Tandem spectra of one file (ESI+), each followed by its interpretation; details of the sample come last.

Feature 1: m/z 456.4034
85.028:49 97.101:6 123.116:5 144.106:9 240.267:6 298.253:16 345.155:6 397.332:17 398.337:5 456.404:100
Fragment formulas: 397.332 C24H45O4+, 240.267 C16H34N+, 123.116 C9H15+, 97.101 C7H13+, 85.028 C4H5O2+. The ion is C27H54NO4+. Likely class: Fatty Acyls. (p = 0.94). Retention time: 9.3 min.

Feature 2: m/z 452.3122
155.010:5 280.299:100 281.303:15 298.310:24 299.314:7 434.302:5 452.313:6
Assigned ions: 298.310 C19H40NO+, 280.299 C19H38N+, 155.010 C3H8O5P+. The ion is C22H47NO6P+. Likely class: Glycerophospholipids. (p = 0.99). Retention time: 7.1 min.

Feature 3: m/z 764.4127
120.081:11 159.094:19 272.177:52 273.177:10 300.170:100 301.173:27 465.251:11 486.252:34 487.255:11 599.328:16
Fragments: 486.252 C33H32N3O+, 300.170 C17H22N3O2+. Likely formula C43H53N7O6 ([M+H]+, ion C43H54N7O6+). (p = 0.90). Retention time: 5.4 min.

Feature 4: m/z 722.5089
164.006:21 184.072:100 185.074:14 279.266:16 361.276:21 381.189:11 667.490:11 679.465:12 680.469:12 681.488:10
Main product ions: 679.465 C39H68O7P+, 279.266 C19H35O+. Best ion formula, uncertain: C41H73NO7P+. Likely class: Glycerophospholipids. (p = 0.59). Retention time: 12.3 min.

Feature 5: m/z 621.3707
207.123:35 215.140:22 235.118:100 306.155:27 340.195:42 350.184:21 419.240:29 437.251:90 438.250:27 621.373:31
Likely formula C29H48N8O7 ([M+H]+, ion C29H49N8O7+). Likely class: Polypeptides. (p = 0.91). Retention time: 3.3 min.

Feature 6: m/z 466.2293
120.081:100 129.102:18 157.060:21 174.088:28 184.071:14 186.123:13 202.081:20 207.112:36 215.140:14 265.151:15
Fragment formulas: 207.112 C11H15N2O2+, 174.088 C6H12N3O3+, 120.081 C8H10N+. Likely formula C21H31N5O7 ([M+H]+, ion C21H32N5O7+). (p = 0.90). Retention time: 3.3 min.
Chance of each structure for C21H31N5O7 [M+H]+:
- CC(C)C(NC(=O)C(Cc1ccccc1)NC(=O)C(CO)NC(=O)C(N)CC(N)=O)C(=O)O (in silico) (0.15)
- none of these (0.85)

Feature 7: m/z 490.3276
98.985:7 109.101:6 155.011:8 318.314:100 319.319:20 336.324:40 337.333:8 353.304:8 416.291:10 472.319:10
Fragments: 472.319 C25H47NO5P+, 336.324 C22H42NO+, 318.314 C22H40N+. The ion is C25H49NO6P+. Likely class: Glycerophospholipids. (p = 0.98). Retention time: 7.3 min.

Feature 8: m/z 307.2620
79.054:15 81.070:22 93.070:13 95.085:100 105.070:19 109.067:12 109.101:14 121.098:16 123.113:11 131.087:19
Fragments: 105.070 C8H9+, 95.085 C7H11+, 81.070 C6H9+, 79.054 C6H7+. The ion is C20H35O2+. (p = 1.00). Retention time: 8.8 min.
Chance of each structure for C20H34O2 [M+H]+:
- mestanolone m, CC12CCC(O)CC1CCC1C2CCC2(C)C1CCC2(C)O (0.06)
- none of these (0.94)

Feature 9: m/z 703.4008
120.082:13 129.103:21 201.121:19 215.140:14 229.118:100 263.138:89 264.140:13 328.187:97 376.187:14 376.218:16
Peaks explained: 328.187 C15H26N3O5+, 263.138 C14H19N2O3+, 129.103 C6H13N2O+. Likely formula C35H54N6O9 ([M+H]+, ion C35H55N6O9+). (p = 0.94). Retention time: 4.5 min.

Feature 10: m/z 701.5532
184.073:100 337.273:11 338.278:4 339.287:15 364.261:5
Assigned ions: 339.287 C21H39O3+, 337.273 C21H37O3+. Likely formula C39H77N2O6P ([M+H]+, ion C39H78N2O6P+). Likely class: Sphingolipids. (p = 0.92). Retention time: 8.0 min.

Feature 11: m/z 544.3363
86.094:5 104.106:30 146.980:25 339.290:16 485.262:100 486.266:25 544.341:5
Assigned ions: 485.262 C23H43NaO7P+, 104.106 C5H14NO+. The ion is C26H52NNaO7P+. Likely class: Glycerophospholipids. (p = 1.00). Retention time: 7.0 min.

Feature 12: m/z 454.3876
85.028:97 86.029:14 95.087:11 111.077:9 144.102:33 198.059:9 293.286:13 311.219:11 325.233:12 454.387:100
Main product ions: 144.102 C7H14NO2+, 85.028 C4H5O2+. The ion is C27H52NO4+. Likely class: Fatty Acyls. (p = 0.96). Retention time: 8.4 min.

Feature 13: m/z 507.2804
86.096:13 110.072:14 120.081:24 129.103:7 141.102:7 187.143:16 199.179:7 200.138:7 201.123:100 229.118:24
Peaks explained: 229.118 C10H17N2O4+, 201.123 C9H17N2O3+, 120.081 C8H10N+, 86.096 C5H12N+. Likely formula C25H38N4O7 ([M+H]+, ion C25H39N4O7+). (p = 0.96). Retention time: 4.3 min.

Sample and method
Sample origin: Homo sapiens
MS platform: maXis
Material: sputum
Method: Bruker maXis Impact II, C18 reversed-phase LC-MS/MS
Extract: ethyl acetate and methanol
Clinical group: cystic fibrosis
Project: Longitudinal CF Sputum Samples
Keywords: Cystic Fibrosis
